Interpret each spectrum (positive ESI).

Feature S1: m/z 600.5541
(264.2648,2); (299.2551,4); (313.2740,41) <C19H37O3+>; (327.2892,34) <C20H39O3+>; (341.3025,4); (415.2469,2); (565.5165,100) <C36H69O4+ (loss of H2O + NH3)>; (583.5278,5) <C36H71O5+ (loss of NH3)>; (600.5546,40) <C36H74NO5+ precursor>
What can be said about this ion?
Head-group and chain ions give diacylglycerol: DG 16:0_17:0, C36H70O5, [M+NH4]+. tR 8.0 min.

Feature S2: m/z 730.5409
(125.0001,5) <C2H6O4P+>; (184.0730,100) <C5H15NO4P+>; (185.0762,35); (712.5823,11); (728.2589,5)
Identity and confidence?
phosphatidylcholine; PC 32:2; C40H76NO8P; [M+H]+. tR 6.0 min.

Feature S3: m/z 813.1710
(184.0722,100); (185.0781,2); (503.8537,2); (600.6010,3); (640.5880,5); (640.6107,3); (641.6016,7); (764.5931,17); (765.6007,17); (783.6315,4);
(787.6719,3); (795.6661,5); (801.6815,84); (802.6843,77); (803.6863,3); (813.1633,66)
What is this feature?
No annotation. tR 8.1 min.

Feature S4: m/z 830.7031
(184.0727,14) <C5H15NO4P+>; (185.0774,5); (186.0790,3); (187.0814,1); (641.5979,1) <C40H82O3P+ (loss of C8H15NO4)>; (647.5073,1); (650.6419,1) <C42H84NO3+ (loss of C6H13O4P)>; (668.6465,1); (765.5947,1); (771.4918,1);
(772.5724,1); (772.6215,4) <C44H87NO7P+ (loss of C4H10)>; (774.5204,1); (776.5977,1); (777.5970,1); (778.5919,1); (787.5410,1); (787.5706,1); (809.6597,1); (812.6924,1) <C48H95NO6P+ (loss of H2O)>;
(823.6663,5); (824.6627,3); (825.6594,1); (825.6874,1); (828.0543,1); (830.7046,100) <C48H97NO7P+ precursor>
Best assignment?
ether phosphatidylcholine; PC O-40:1; C48H96NO7P; [M+H]+. tR 7.9 min.

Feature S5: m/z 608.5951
(224.2402,3); (236.2360,40) <C16H30N+>; (250.2522,4) <C17H32N+>; (254.2472,6) <C16H32NO+>; (560.5734,2); (572.5713,10); (590.5864,100) <C39H76NO2+ (loss of H2O)>; (608.5969,31) <C39H78NO3+ precursor>
Which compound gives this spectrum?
The ion is C39H78NO3+. Likely class: Sphingolipids. (p = 1.00). tR 8.2 min.

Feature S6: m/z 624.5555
(325.2745,16) <C20H37O3+>; (327.2888,18) <C20H39O3+>; (337.2719,16) <C21H37O3+>; (339.2888,30) <C21H39O3+>; (589.5170,100) <C38H69O4+ (loss of H2O + NH3)>; (606.6060,4); (607.5297,6) <C38H71O5+ (loss of NH3)>; (624.5566,57) <C38H74NO5+ precursor>
What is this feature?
Likely formula C38H70O5 ([M+NH4]+, ion C38H74NO5+). Likely class: Glycerolipids. (p = 0.99). tR 7.8 min.

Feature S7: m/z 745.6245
(184.0731,15) <C5H15NO4P+>; (236.2363,3); (264.2696,2); (586.5919,31) <C40H76NO+ (loss of C2H10NO5P)>; (604.5376,6); (604.6006,100) <C40H78NO2+ (loss of C2H8NO4P)>; (684.5742,4); (727.6107,15) <C42H84N2O5P+ (loss of H2O)>
Best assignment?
The ion is C42H86N2O6P+. Likely class: Organic phosphoric acids and derivatives. (p = 1.00). tR 7.8 min.

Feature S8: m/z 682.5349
(95.0867,2); (121.1028,1); (131.0803,1); (133.0964,1); (143.0850,1); (147.0775,1); (161.1329,1); (163.1438,2); (185.1377,1); (187.1161,1);
(189.1605,1); (191.1749,2); (203.1823,3); (225.1714,1); (263.2376,2) <C18H31O+>; (269.2214,4); (285.2193,1); (287.2382,2) <C20H31O+>; (287.2471,1); (293.2263,5) <C22H29+>;
(311.2260,1); (311.2400,2); (337.2734,32) <C21H37O3+>; (339.2878,3) <C21H39O3+>; (359.2766,2); (361.2744,33) <C23H37O3+>; (363.2898,1); (385.2738,7) <C25H37O3+>; (387.2740,2); (492.3488,3);
(622.3114,1); (647.4612,1); (647.5042,14) <C43H67O4+ (loss of H2O + NH3)>; (665.4642,1); (665.5142,24) <C43H69O5+ (loss of NH3)>; (682.5388,100) <C43H72NO5+ precursor>
Identity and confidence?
Ion formula probably C43H72NO5+. tR 7.1 min.

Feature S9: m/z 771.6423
(184.0737,14) <C5H15NO4P+>; (185.0774,4); (262.2505,4); (392.3866,4); (612.6047,35); (628.6088,3); (630.6169,100) <C42H80NO2+ (loss of C2H8NO4P)>; (710.5995,4); (712.5410,3); (753.6099,5);
(753.6318,10)
Identity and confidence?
The ion is C44H88N2O6P+. Likely class: Organic phosphoric acids and derivatives. (p = 0.97). tR 7.9 min.

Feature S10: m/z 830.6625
(184.0727,100) <C5H15NO4P+>; (185.0733,13); (186.0763,4); (647.4852,3); (650.6454,5) <C42H84NO3+ (loss of C5H9O5P)>; (668.6508,6); (689.5808,3); (764.5911,5) <C45H83NO6P+ (loss of C2H10O2)>; (772.6079,9); (778.5945,4);
(779.6151,4); (787.5601,19); (812.7032,3); (821.6989,8); (822.7067,11); (823.6699,23); (823.7272,4)
What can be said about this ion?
phosphatidylcholine; PC 39:1; C47H92NO8P; [M+H]+. tR 8.2 min.

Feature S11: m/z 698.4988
(119.0856,17) <C9H11+>; (413.3242,4); (547.3973,4) <C33H55O6+ (loss of C9H13NO)>; (557.4929,12) <C37H65O3+ (loss of C5H3NO4)>; (561.3775,2); (681.4690,100) <C42H65O7+ (loss of NH3)>; (698.5009,54) <C42H68NO7+ precursor>
What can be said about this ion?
Ion formula probably C42H68NO7+. (p = 0.58). tR 6.1 min.

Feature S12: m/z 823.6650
(640.5992,11); (764.5919,23) <C43H84NNaO6P+ (loss of C3H9N)>; (821.0258,1); (823.6631,100) <C46H93N2NaO6P+ precursor>
What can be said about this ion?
Lipid SM 41:1;O2 (C46H93N2O6P, [M+Na]+); chains and positions are not fixed. (p = 0.95). tR 8.0 min.

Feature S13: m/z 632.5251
(109.1009,1); (121.1016,1); (135.1165,2); (147.1154,1); (161.1297,2); (163.1498,1); (175.1502,1); (203.1797,2); (241.1949,3) <C18H25+>; (243.2100,2) <C18H27+>;
(259.2073,3) <C18H27O+>; (261.2224,3) <C18H29O+>; (263.2339,2); (269.2265,2) <C20H29+>; (285.2428,2) <C17H33O3+>; (287.2391,5); (311.2574,35) <C19H35O3+>; (333.2402,8); (335.2551,9); (337.2725,29) <C21H37O3+>;
(339.2884,28) <C21H39O3+>; (361.2712,7); (387.2815,1); (597.4877,34) <C39H65O4+ (loss of H2O + NH3)>; (615.4974,54) <C39H67O5+ (loss of NH3)>; (632.5238,100) <C39H70NO5+ precursor>
What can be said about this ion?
[M+NH4]+ of DG 36:5, C39H66O5 (rule-based lipid annotation). Sum composition; the individual chains are not resolved. tR 7.0 min.

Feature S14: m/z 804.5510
(146.9822,1) <C2H5NaO4P+>; (184.0732,2); (599.5010,2); (621.4835,11); (745.4761,13) <C41H71NaO8P+ (loss of C3H9N)>; (746.5624,1); (804.5491,100) <C44H80NNaO8P+ precursor>
What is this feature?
Likely formula C44H80NO8P ([M+Na]+, ion C44H80NNaO8P+). Likely class: Glycerophospholipids. (p = 0.91). tR 6.0 min.

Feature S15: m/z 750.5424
(184.0724,7) <C5H15NO4P+>; (185.0771,2); (203.1780,1); (269.2264,1); (292.2987,1) <C20H38N+>; (305.2822,1); (361.2736,32) <C23H37O3+>; (364.2637,1); (387.2891,3) <C25H39O3+>; (390.2763,23) <C20H41NO4P+>;
(464.3134,1); (484.2795,3); (609.5224,15); (732.5323,2) <C43H75NO6P+ (loss of H2O)>; (750.5460,100) <C43H77NO7P+ precursor>
What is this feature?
The ion is C43H77NO7P+. Likely class: Glycerophospholipids. (p = 0.99). tR 6.8 min.

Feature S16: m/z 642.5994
(313.2733,48) <C19H37O3+>; (340.2916,3); (341.3002,4); (342.3070,3); (369.3350,53) <C23H45O3+>; (607.5616,100); (625.5746,8) <C39H77O5+ (loss of NH3)>; (642.5978,58) <C39H80NO5+ precursor>
Best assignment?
Head-group and chain ions give diacylglycerol: DG 16:0_20:0, C39H76O5, [M+NH4]+. The spectrum gives chain length, not branching or attachment site. tR 8.4 min.

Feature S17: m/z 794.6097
(184.0735,71) <C5H15NO4P+>; (185.0765,14); (186.0768,5); (605.5500,100) <C39H73O4+ (loss of C7H12NO3P)>; (609.5627,3); (625.5112,4); (653.5469,28); (758.5667,8); (777.4956,3); (777.5640,10);
(780.5478,10); (782.5637,11); (784.5856,23); (785.5880,34); (786.5914,36); (787.5956,12)
Best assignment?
Lipid: PC O-38:5 (C46H84NO7P, [M+H]+). tR 6.4 min.

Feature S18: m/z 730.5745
(184.0710,1); (265.2534,1); (294.3136,2); (307.2975,1); (311.2573,2) <C19H35O3+>; (339.2892,43) <C21H39O3+>; (392.2895,25); (462.3008,2) <C23H45NO6P+>; (589.5530,12) <C39H73O3+ (loss of C2H8NO4P)>; (712.5657,3) <C41H79NO6P+ (loss of H2O)>;
(730.5710,100) <C41H81NO7P+ precursor>
What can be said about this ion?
The ion is C41H81NO7P+. Likely class: Glycerophospholipids. (p = 1.00). tR 7.7 min.

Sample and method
Organism or sample type: Homo sapiens
Run details: clinical group: healthy control; treatment: rest; method: reversed-phase LC-MS, positive mode, QTOF; material: plasma
Dataset: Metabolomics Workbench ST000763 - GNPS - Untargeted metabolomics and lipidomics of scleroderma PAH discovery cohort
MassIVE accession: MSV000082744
